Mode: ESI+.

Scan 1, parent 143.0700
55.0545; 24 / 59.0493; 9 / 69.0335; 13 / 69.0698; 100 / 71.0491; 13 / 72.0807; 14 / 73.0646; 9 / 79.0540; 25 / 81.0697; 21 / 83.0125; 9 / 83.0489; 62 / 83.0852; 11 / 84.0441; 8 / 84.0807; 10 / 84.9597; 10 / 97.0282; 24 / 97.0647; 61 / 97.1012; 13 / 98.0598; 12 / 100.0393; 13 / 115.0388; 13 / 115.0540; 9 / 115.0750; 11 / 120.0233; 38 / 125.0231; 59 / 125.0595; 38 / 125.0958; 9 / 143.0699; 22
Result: Ion formula C7H11O3+; adduct and structure open. Retention time: 148 s.
Fragment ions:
m/z 143.0699 C7H11O3+ (precursor)
m/z 125.0595 C7H9O2+ (H2O lost)
m/z 115.0750 C6H11O2+ (CO lost)
m/z 115.0388 C5H7O3+ (C2H4 lost)
m/z 97.0647 C6H9O+ (CH2O2 lost)
m/z 97.0282 C5H5O2+ (C2H6O lost)
m/z 83.0489 C5H7O+ (C2H4O2 lost)
m/z 83.0125 C4H3O2+ (C3H8O lost)
m/z 81.0697 C6H9+ (CH2O3 lost)
m/z 79.0540 C6H7+ (CH2O2 + H2O lost)
m/z 73.0646 C4H9O+ (C3H2O2 lost)
m/z 71.0491 C4H7O+ (C3H4O2 lost)
m/z 69.0698 C5H9+ (C2H2O3 lost)
m/z 69.0335 C4H5O+ (C3H6O2 lost)
m/z 59.0493 C3H7O+ (C4H4O2 lost)
m/z 55.0545 C4H7+ (C3H4O3 lost)

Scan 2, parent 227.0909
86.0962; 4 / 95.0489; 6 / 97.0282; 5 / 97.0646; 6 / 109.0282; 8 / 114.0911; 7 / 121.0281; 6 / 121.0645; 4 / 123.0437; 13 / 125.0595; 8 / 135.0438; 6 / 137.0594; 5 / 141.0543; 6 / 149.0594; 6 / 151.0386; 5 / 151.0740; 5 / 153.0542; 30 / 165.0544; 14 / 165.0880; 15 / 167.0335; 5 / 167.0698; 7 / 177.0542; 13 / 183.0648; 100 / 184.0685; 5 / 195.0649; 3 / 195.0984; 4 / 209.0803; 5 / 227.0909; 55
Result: Likely formula C11H14O5 ([M+H]+, ion C11H15O5+). Retention time: 154 s.
Fragment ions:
m/z 227.0909 C11H15O5+ (precursor)
m/z 209.0803 C11H13O4+ (H2O lost)
m/z 183.0648 C9H11O4+ (C2H4O lost)
m/z 177.0542 C10H9O3+ (CH6O2 lost)
m/z 167.0698 C9H11O3+ (C2H4O2 lost)
m/z 167.0335 C8H7O4+ (C3H8O lost)
m/z 165.0544 C9H9O3+ (C2H6O2 lost)
m/z 153.0542 C8H9O3+ (C3H6O2 lost)
m/z 151.0386 C8H7O3+ (C3H8O2 lost)
m/z 149.0594 C9H9O2+ (C2H6O3 lost)
m/z 141.0543 C7H9O3+ (C4H6O2 lost)
m/z 137.0594 C8H9O2+ (C3H6O3 lost)
m/z 135.0438 C8H7O2+ (C3H8O3 lost)
m/z 125.0595 C7H9O2+
m/z 123.0437 C7H7O2+
m/z 121.0645 C8H9O+
m/z 121.0281 C7H5O2+
m/z 109.0282 C6H5O2+
m/z 97.0646 C6H9O+
m/z 97.0282 C5H5O2+
m/z 95.0489 C6H7O+
Chance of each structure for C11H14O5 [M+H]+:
pyrenocine B, COc1cc(=O)oc(C)c1C(=O)CC(C)O, p=11%
Sarracenin, COC(=O)C1=COC2OC3CC1C2C(C)O3, p=7%
Isochlamydosporol, COc1cc(=O)oc2c1C(O)OC(C)C2C, p=4%
pyrenocine S, COc1cc(=O)oc2c1COC(C)C2(C)O, p=3%
not listed, p=75%

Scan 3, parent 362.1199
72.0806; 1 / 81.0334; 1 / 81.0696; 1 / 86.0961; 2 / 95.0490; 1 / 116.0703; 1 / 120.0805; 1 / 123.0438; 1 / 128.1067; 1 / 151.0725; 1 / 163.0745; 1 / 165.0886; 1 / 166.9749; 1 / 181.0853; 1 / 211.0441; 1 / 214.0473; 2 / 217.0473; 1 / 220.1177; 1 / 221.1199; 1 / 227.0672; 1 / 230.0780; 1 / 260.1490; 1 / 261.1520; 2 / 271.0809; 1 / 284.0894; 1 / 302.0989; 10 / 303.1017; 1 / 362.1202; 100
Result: Likely formula C16H21NO7 ([M+Na]+, ion C16H21NNaO7+). This ion alone may not settle the call. Retention time: 157 s.
Fragment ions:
m/z 362.1202 C16H21NNaO7+ (precursor)
m/z 302.0989 C14H17NNaO5+ (C2H4O2 lost)
m/z 284.0894 C14H15NNaO4+ (C2H6O3 lost)
m/z 271.0809 C12H15O7+ (C4H6NNa lost)
m/z 230.0780 C11H13NNaO3+
m/z 227.0672 C12H12NaO3+
m/z 220.1177 C9H18NO5+
m/z 217.0473 C10H10NaO4+
m/z 214.0473 C10H9NNaO3+
m/z 181.0853 C10H13O3+
m/z 165.0886 C8H14NaO2+
m/z 163.0745 C10H11O2+
m/z 151.0725 C7H12NaO2+
m/z 128.1067 C7H14NO+
m/z 123.0438 C7H7O2+
m/z 120.0805 C8H10N+
m/z 116.0703 C5H10NO2+
m/z 95.0490 C6H7O+
m/z 86.0961 C5H12N+
m/z 81.0696 C6H9+
m/z 81.0334 C5H5O+
m/z 72.0806 C4H10N+

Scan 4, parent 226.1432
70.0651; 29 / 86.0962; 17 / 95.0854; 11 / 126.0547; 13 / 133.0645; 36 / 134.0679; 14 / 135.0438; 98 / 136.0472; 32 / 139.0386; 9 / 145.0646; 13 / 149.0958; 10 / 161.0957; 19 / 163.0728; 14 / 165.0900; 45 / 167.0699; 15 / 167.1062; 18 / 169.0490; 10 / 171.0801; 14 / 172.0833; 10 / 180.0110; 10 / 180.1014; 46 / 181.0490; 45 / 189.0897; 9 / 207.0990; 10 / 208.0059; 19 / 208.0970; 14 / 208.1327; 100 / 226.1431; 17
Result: Ion formula C12H20NO3+; adduct and structure open. Retention time: 140 s.
Fragment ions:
m/z 226.1431 C12H20NO3+ (precursor)
m/z 208.1327 C12H18NO2+ (H2O lost)
m/z 180.1014 C10H14NO2+ (C2H6O lost)
m/z 167.1062 C10H15O2+ (C2H5NO lost)
m/z 167.0699 C9H11O3+ (C3H9N lost)
m/z 165.0900 C10H13O2+ (C2H7NO lost)
m/z 161.0957 C11H13O+ (CH7NO2 lost)
m/z 149.0958 C10H13O+ (C2H7NO2 lost)
m/z 145.0646 C10H9O+ (C2H11NO2 lost)
m/z 139.0386 C7H7O3+ (C5H13N lost)
m/z 133.0645 C9H9O+ (C3H11NO2 lost)
m/z 126.0547 C6H8NO2+
m/z 95.0854 C7H11+
m/z 86.0962 C5H12N+
m/z 70.0651 C4H8N+

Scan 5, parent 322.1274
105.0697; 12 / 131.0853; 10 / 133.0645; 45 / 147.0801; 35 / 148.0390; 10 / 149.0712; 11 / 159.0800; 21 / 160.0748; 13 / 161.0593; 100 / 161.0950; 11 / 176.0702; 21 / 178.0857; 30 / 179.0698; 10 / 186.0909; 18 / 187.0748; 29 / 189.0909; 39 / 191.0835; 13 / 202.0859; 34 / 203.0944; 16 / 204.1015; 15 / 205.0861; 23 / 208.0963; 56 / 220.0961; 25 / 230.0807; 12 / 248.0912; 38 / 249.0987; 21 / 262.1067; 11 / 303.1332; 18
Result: Ion formula C16H20NO6+; adduct and structure open. Retention time: 158 s.
Fragment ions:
m/z 262.1067 C14H16NO4+ (C2H4O2 lost)
m/z 249.0987 C13H15NO4+•
m/z 248.0912 C13H14NO4+ (C3H6O2 lost)
m/z 230.0807 C13H12NO3+ (C3H8O3 lost)
m/z 220.0961 C12H14NO3+
m/z 208.0963 C11H14NO3+
m/z 205.0861 C12H13O3+
m/z 204.1015 C12H14NO2+
m/z 203.0944 C12H13NO2+•
m/z 202.0859 C12H12NO2+
m/z 189.0909 C12H13O2+
m/z 187.0748 C12H11O2+
m/z 186.0909 C12H12NO+
m/z 179.0698 C10H11O3+
m/z 178.0857 C10H12NO2+
m/z 176.0702 C10H10NO2+
m/z 161.0950 C11H13O+
m/z 161.0593 C10H9O2+
m/z 160.0748 C10H10NO+
m/z 159.0800 C11H11O+
m/z 148.0390 C8H6NO2+
m/z 147.0801 C10H11O+
m/z 133.0645 C9H9O+
m/z 131.0853 C10H11+
m/z 105.0697 C8H9+

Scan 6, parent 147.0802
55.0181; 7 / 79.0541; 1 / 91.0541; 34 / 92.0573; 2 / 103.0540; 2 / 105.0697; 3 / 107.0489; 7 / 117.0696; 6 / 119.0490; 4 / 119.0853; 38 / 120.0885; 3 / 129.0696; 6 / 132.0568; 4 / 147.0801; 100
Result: Ion formula C10H11O+; adduct and structure open. Retention time: 147 s.
Fragment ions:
m/z 147.0801 C10H11O+ (precursor)
m/z 132.0568 C9H8O+•
m/z 129.0696 C10H9+ (H2O lost)
m/z 119.0853 C9H11+ (CO lost)
m/z 119.0490 C8H7O+ (C2H4 lost)
m/z 117.0696 C9H9+ (CH2O lost)
m/z 107.0489 C7H7O+ (C3H4 lost)
m/z 105.0697 C8H9+ (C2H2O lost)
m/z 103.0540 C8H7+ (C2H4O lost)
m/z 91.0541 C7H7+ (C3H4O lost)
m/z 55.0181 C3H3O+ (C7H8 lost)

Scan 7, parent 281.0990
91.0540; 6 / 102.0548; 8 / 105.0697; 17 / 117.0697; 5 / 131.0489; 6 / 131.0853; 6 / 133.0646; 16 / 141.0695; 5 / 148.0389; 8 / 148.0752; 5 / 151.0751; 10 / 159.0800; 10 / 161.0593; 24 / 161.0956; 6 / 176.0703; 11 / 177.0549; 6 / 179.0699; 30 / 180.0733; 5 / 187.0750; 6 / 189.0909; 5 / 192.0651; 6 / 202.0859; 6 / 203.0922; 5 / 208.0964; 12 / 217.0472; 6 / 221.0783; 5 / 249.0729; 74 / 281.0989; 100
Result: Likely formula C12H18O6 ([M+Na]+, ion C12H18NaO6+). Retention time: 153 s.
Fragment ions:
m/z 281.0989 C12H18NaO6+ (precursor)
m/z 249.0729 C11H14NaO5+ (CH4O lost)
m/z 221.0783 C10H14NaO4+ (C2H4O2 lost)
m/z 189.0909 C12H13O2+ (H5NaO4 lost)
m/z 187.0750 C12H11O2+ (H7NaO4 lost)
m/z 179.0699 C10H11O3+
m/z 177.0549 C10H9O3+
m/z 161.0956 C11H13O+
m/z 161.0593 C10H9O2+
m/z 159.0800 C11H11O+
m/z 151.0751 C9H11O2+
m/z 141.0695 C11H9+
m/z 133.0646 C9H9O+
m/z 131.0853 C10H11+
m/z 131.0489 C9H7O+
m/z 117.0697 C9H9+
m/z 105.0697 C8H9+
m/z 91.0540 C7H7+

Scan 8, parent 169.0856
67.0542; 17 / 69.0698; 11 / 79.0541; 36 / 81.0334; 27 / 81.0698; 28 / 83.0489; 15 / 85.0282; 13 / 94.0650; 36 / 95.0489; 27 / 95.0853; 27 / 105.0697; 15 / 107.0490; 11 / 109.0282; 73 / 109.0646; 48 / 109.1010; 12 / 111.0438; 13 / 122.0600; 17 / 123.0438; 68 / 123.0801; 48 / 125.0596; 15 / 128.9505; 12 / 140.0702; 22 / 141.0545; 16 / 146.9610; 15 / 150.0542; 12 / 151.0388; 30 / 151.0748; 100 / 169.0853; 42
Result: Ion formula C9H13O3+; adduct and structure open. Retention time: 146 s.
Fragment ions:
m/z 169.0853 C9H13O3+ (precursor)
m/z 151.0748 C9H11O2+ (H2O lost)
m/z 141.0545 C7H9O3+ (C2H4 lost)
m/z 125.0596 C7H9O2+ (C2H4O lost)
m/z 123.0801 C8H11O+ (CH2O2 lost)
m/z 123.0438 C7H7O2+ (C2H6O lost)
m/z 111.0438 C6H7O2+ (C3H6O lost)
m/z 109.0646 C7H9O+ (C2H4O2 lost)
m/z 109.0282 C6H5O2+ (C3H8O lost)
m/z 107.0490 C7H7O+ (C2H6O2 lost)
m/z 105.0697 C8H9+ (CH2O2 + H2O lost)
m/z 95.0853 C7H11+ (C2H2O3 lost)
m/z 95.0489 C6H7O+ (C3H6O2 lost)
m/z 85.0282 C4H5O2+ (C5H8O lost)
m/z 83.0489 C5H7O+ (C4H6O2 lost)
m/z 81.0698 C6H9+ (C3H4O3 lost)
m/z 81.0334 C5H5O+ (C4H8O2 lost)
m/z 79.0541 C6H7+ (C3H6O3 lost)
m/z 69.0698 C5H9+
m/z 67.0542 C5H7+

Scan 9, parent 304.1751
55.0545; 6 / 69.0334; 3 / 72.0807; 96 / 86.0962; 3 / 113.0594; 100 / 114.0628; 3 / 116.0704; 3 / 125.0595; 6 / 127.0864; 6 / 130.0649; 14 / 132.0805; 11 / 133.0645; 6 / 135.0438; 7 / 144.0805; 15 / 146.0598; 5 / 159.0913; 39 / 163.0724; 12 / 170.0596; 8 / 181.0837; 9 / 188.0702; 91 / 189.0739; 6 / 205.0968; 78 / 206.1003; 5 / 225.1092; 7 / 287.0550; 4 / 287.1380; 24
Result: Ion formula C14H26NO6+; adduct and structure open. Retention time: 152 s.
Fragment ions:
m/z 188.0702 C11H10NO2+
m/z 135.0438 C8H7O2+
m/z 133.0645 C9H9O+
m/z 125.0595 C7H9O2+
m/z 113.0594 C6H9O2+
m/z 55.0545 C4H7+

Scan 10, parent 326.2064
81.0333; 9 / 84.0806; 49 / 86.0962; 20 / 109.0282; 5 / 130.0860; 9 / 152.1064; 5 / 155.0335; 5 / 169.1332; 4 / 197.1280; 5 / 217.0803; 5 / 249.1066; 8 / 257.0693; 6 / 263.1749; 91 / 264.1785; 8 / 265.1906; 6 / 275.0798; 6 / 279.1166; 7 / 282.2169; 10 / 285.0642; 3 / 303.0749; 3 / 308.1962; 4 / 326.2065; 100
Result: Ion formula C16H28N3O4+; adduct and structure open. Retention time: 140 s.
Fragment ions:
m/z 326.2065 C16H28N3O4+ (precursor)
m/z 308.1962 C16H26N3O3+ (H2O lost)
m/z 282.2169 C15H28N3O2+ (CO2 lost)
m/z 265.1906 C15H25N2O2+ (CH3NO2 lost)
m/z 263.1749 C15H23N2O2+ (CH5NO2 lost)
m/z 197.1280 C10H17N2O2+
m/z 169.1332 C9H17N2O+
m/z 155.0335 C7H7O4+
m/z 152.1064 C9H14NO+
m/z 130.0860 C6H12NO2+
m/z 109.0282 C6H5O2+
m/z 86.0962 C5H12N+
m/z 84.0806 C5H10N+
m/z 81.0333 C5H5O+

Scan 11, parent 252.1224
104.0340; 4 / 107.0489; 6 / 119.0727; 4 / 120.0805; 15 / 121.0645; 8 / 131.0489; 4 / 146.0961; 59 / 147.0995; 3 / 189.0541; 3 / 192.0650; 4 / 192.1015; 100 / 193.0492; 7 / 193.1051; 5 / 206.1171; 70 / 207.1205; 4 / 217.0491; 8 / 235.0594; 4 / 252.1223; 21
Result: Likely formula C13H17NO4 ([M+H]+, ion C13H18NO4+). Likely class: Carboxylic acids and derivatives. Retention time: 146 s.
Fragment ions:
m/z 252.1223 C13H18NO4+ (precursor)
m/z 206.1171 C12H16NO2+ (CH2O2 lost)
m/z 193.0492 C10H9O4+ (C3H9N lost)
m/z 192.1015 C11H14NO2+ (C2H4O2 lost)
m/z 146.0961 C10H12N+
m/z 131.0489 C9H7O+
m/z 121.0645 C8H9O+
m/z 120.0805 C8H10N+
m/z 107.0489 C7H7O+
m/z 104.0340 C3H6NO3+

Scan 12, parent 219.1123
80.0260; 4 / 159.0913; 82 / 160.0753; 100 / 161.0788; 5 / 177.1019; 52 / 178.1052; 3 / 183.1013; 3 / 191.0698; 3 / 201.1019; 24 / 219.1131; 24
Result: Likely formula C12H14N2O2 ([M+H]+, ion C12H15N2O2+). Retention time: 156 s.
Fragment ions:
m/z 219.1131 C12H15N2O2+ (precursor)
m/z 201.1019 C12H13N2O+ (H2O lost)
m/z 177.1019 C10H13N2O+ (C2H2O lost)
m/z 160.0753 C10H10NO+ (C2H5NO lost)
m/z 159.0913 C10H11N2+ (C2H4O2 lost)

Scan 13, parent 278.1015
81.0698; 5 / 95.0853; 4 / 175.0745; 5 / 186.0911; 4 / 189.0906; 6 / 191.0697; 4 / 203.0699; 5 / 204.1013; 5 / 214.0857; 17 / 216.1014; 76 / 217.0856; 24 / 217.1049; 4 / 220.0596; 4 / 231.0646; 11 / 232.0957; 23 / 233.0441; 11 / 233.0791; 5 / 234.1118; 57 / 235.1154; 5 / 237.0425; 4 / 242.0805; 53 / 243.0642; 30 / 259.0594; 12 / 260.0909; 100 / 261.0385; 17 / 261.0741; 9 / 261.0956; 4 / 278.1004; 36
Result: Ion formula C14H16NO5+; adduct and structure open. Retention time: 149 s.
Fragment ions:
m/z 278.1004 C14H16NO5+ (precursor)
m/z 260.0909 C14H14NO4+ (H2O lost)
m/z 243.0642 C14H11O4+ (H2O + NH3 lost)
m/z 242.0805 C14H12NO3+ (2 H2O lost)
m/z 234.1118 C13H16NO3+ (CO2 lost)
m/z 233.0441 C12H9O5+ (C2H7N lost)
m/z 232.0957 C13H14NO3+ (CH2O2 lost)
m/z 231.0646 C13H11O4+ (CH5NO lost)
m/z 217.0856 C13H13O3+ (CH3NO2 lost)
m/z 216.1014 C13H14NO2+ (CH2O3 lost)
m/z 214.0857 C13H12NO2+ (CH2O2 + H2O lost)
m/z 204.1013 C12H14NO2+ (C2H2O3 lost)
m/z 203.0699 C12H11O3+ (C2H5NO2 lost)
m/z 191.0697 C11H11O3+ (C3H5NO2 lost)
m/z 189.0906 C12H13O2+ (C2H3NO3 lost)
m/z 175.0745 C11H11O2+
m/z 95.0853 C7H11+
m/z 81.0698 C6H9+

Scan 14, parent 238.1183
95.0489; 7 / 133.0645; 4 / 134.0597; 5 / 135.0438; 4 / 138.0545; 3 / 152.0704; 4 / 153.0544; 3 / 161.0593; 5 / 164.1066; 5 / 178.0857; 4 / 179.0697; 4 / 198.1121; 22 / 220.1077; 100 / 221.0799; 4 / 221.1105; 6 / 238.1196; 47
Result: Ion formula probably C11H16N3O3+. Retention time: 153 s.
Fragment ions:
m/z 238.1196 C11H16N3O3+ (precursor)
m/z 220.1077 C11H14N3O2+ (H2O lost)
m/z 198.1121 C10H16NO3+ (CN2 lost)
m/z 164.1066 C10H14NO+ (CH2N2O2 lost)
m/z 161.0593 C10H9O2+ (CH7N3O lost)
m/z 135.0438 C8H7O2+
m/z 134.0597 C8H8NO+
m/z 95.0489 C6H7O+

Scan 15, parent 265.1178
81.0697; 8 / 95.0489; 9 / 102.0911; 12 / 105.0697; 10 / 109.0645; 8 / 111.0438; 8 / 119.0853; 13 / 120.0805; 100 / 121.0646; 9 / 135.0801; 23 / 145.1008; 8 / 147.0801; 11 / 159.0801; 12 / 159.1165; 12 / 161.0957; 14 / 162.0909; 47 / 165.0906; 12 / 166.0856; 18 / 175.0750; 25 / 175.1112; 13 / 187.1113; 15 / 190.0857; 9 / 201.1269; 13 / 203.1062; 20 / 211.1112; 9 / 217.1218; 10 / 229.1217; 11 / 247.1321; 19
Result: Likely formula C13H16N2O4 ([M+H]+, ion C13H17N2O4+). Likely class: Carboxylic acids and derivatives. Retention time: 155 s.
Fragment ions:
m/z 190.0857 C11H12NO2+ (C2H5NO2 lost)
m/z 175.1112 C12H15O+ (CH2N2O3 lost)
m/z 175.0750 C11H11O2+ (C2H6N2O2 lost)
m/z 166.0856 C9H12NO2+ (C4H5NO2 lost)
m/z 165.0906 C10H13O2+
m/z 162.0909 C10H12NO+
m/z 161.0957 C11H13O+
m/z 159.1165 C12H15+
m/z 159.0801 C11H11O+
m/z 147.0801 C10H11O+
m/z 145.1008 C11H13+
m/z 135.0801 C9H11O+
m/z 121.0646 C8H9O+
m/z 120.0805 C8H10N+
m/z 119.0853 C9H11+
m/z 111.0438 C6H7O2+
m/z 109.0645 C7H9O+
m/z 105.0697 C8H9+
m/z 102.0911 C5H12NO+
m/z 95.0489 C6H7O+
m/z 81.0697 C6H9+
Chance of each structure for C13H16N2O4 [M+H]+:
2-[[(2S)-2-acetamido-3-phenylpropanoyl]amino]acetic acid, CC(=O)NC(Cc1ccccc1)C(=O)NCC(=O)O, p=20%
2-[(2-acetamidoacetyl)amino]-3-phenylpropanoic acid, CC(=O)NCC(=O)NC(Cc1ccccc1)C(=O)O, p=6%
not listed, p=74%

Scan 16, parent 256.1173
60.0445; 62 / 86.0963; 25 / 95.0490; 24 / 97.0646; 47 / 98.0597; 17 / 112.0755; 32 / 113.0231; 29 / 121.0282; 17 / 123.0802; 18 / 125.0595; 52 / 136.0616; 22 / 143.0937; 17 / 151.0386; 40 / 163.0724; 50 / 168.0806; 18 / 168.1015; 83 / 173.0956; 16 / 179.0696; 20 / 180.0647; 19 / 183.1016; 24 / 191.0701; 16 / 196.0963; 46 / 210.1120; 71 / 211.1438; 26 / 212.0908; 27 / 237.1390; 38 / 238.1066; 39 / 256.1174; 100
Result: Ion formula C12H18NO5+; adduct and structure open. Retention time: 141 s.
Fragment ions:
m/z 256.1174 C12H18NO5+ (precursor)
m/z 238.1066 C12H16NO4+ (H2O lost)
m/z 212.0908 C10H14NO4+ (C2H4O lost)
m/z 210.1120 C11H16NO3+ (CH2O2 lost)
m/z 196.0963 C10H14NO3+ (C2H4O2 lost)
m/z 191.0701 C11H11O3+ (CH7NO2 lost)
m/z 183.1016 C10H15O3+ (C2H3NO2 lost)
m/z 180.0647 C9H10NO3+ (C3H8O2 lost)
m/z 179.0696 C10H11O3+ (C2H7NO2 lost)
m/z 168.1015 C9H14NO2+ (C3H4O3 lost)
m/z 151.0386 C8H7O3+
m/z 125.0595 C7H9O2+
m/z 123.0802 C8H11O+
m/z 121.0282 C7H5O2+
m/z 113.0231 C5H5O3+
m/z 112.0755 C6H10NO+
m/z 98.0597 C5H8NO+
m/z 97.0646 C6H9O+
m/z 95.0490 C6H7O+
m/z 86.0963 C5H12N+
m/z 60.0445 C2H6NO+
Chance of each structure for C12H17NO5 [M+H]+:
Rubrobramide, CC(C)CC12NC(=O)C3(O)C(=O)CC(C)(OC13)O2, p=10%
not listed, p=90%

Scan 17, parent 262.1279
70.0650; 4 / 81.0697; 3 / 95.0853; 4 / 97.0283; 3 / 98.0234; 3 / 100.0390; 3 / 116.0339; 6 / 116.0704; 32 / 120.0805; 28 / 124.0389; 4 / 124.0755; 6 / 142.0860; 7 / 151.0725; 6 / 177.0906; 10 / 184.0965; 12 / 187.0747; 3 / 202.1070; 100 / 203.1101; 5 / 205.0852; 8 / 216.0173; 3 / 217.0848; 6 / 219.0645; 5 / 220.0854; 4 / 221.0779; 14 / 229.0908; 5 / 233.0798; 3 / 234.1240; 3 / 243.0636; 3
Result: Likely formula C11H19NO6 ([M+H]+, ion C11H20NO6+). Retention time: 146 s.
Fragment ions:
m/z 202.1070 C9H16NO4+ (C2H4O2 lost)
m/z 184.0965 C9H14NO3+ (C2H6O3 lost)
m/z 142.0860 C7H12NO2+
m/z 124.0755 C7H10NO+
m/z 124.0389 C6H6NO2+
m/z 120.0805 C8H10N+
m/z 116.0704 C5H10NO2+
m/z 116.0339 C4H6NO3+
Chance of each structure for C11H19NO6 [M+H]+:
CC(=O)OCC(C)(C)C(O)C(=O)NCCC(=O)O (in silico), p=13%
CC(=O)OC(=O)CCNC(=O)C(O)C(C)(C)CO, p=6%
not listed, p=81%

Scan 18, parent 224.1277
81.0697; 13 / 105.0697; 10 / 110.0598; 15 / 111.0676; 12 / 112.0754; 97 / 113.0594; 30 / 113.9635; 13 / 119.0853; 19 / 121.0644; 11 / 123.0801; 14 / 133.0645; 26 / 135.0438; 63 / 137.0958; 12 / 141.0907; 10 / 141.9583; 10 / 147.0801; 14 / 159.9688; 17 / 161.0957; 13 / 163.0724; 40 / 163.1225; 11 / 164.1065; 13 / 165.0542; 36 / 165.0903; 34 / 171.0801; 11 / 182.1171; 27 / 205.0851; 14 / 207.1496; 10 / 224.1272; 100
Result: Ion formula C12H18NO3+; adduct and structure open. Retention time: 146 s.
Fragment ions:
m/z 224.1272 C12H18NO3+ (precursor)
m/z 182.1171 C10H16NO2+ (C2H2O lost)
m/z 171.0801 C12H11O+ (2 H2O + NH3 lost)
m/z 165.0903 C10H13O2+ (C2H5NO lost)
m/z 165.0542 C9H9O3+ (C3H9N lost)
m/z 164.1065 C10H14NO+ (C2H4O2 lost)
m/z 161.0957 C11H13O+ (CH5NO2 lost)
m/z 147.0801 C10H11O+ (C2H7NO2 lost)
m/z 141.0907 C8H13O2+ (C4H5NO lost)
m/z 137.0958 C9H13O+ (C3H5NO2 lost)
m/z 135.0438 C8H7O2+ (C4H11NO lost)
m/z 133.0645 C9H9O+ (C3H9NO2 lost)
m/z 123.0801 C8H11O+
m/z 121.0644 C8H9O+
m/z 119.0853 C9H11+
m/z 113.0594 C6H9O2+
m/z 112.0754 C6H10NO+
m/z 110.0598 C6H8NO+
m/z 105.0697 C8H9+
m/z 81.0697 C6H9+

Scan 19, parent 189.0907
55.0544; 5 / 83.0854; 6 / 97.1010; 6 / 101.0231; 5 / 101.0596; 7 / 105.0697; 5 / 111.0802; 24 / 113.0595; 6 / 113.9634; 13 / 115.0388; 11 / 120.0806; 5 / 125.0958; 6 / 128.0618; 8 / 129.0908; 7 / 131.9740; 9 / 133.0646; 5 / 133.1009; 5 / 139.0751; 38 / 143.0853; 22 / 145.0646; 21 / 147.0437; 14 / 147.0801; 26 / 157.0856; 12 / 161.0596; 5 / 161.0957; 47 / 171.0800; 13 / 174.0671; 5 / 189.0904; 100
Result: Level 4: C12H13O2+. Retention time: 143 s.
Fragment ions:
m/z 189.0904 C12H13O2+ (precursor)
m/z 174.0671 C11H10O2+•
m/z 171.0800 C12H11O+ (H2O lost)
m/z 161.0957 C11H13O+ (CO lost)
m/z 161.0596 C10H9O2+ (C2H4 lost)
m/z 147.0801 C10H11O+ (C2H2O lost)
m/z 147.0437 C9H7O2+ (C3H6 lost)
m/z 145.0646 C10H9O+ (C2H4O lost)
m/z 143.0853 C11H11+ (CH2O2 lost)
m/z 139.0751 C8H11O2+ (C4H2 lost)
m/z 133.1009 C10H13+ (C2O2 lost)
m/z 133.0646 C9H9O+ (C3H4O lost)
m/z 128.0618 C10H8+•
m/z 113.0595 C6H9O2+ (C6H4 lost)
m/z 105.0697 C8H9+ (C4H4O2 lost)
m/z 101.0596 C5H9O2+ (C7H4 lost)
m/z 55.0544 C4H7+

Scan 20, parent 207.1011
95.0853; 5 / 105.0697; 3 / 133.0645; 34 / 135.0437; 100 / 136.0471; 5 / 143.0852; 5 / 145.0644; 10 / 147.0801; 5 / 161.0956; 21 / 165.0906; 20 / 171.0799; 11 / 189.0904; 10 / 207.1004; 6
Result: Ion formula C12H15O3+; adduct and structure open. Retention time: 144 s.
Fragment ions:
m/z 207.1004 C12H15O3+ (precursor)
m/z 189.0904 C12H13O2+ (H2O lost)
m/z 171.0799 C12H11O+ (2 H2O lost)
m/z 165.0906 C10H13O2+ (C2H2O lost)
m/z 161.0956 C11H13O+ (CH2O2 lost)
m/z 147.0801 C10H11O+ (C2H4O2 lost)
m/z 145.0644 C10H9O+ (C2H6O2 lost)
m/z 143.0852 C11H11+ (CH2O2 + H2O lost)
m/z 135.0437 C8H7O2+ (C4H8O lost)
m/z 133.0645 C9H9O+ (C3H6O2 lost)
m/z 95.0853 C7H11+

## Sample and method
MS platform: Q Exactive
Sample: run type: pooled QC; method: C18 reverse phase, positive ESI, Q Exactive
Project: Chemical and Genetic Fungal Diversity
Accession: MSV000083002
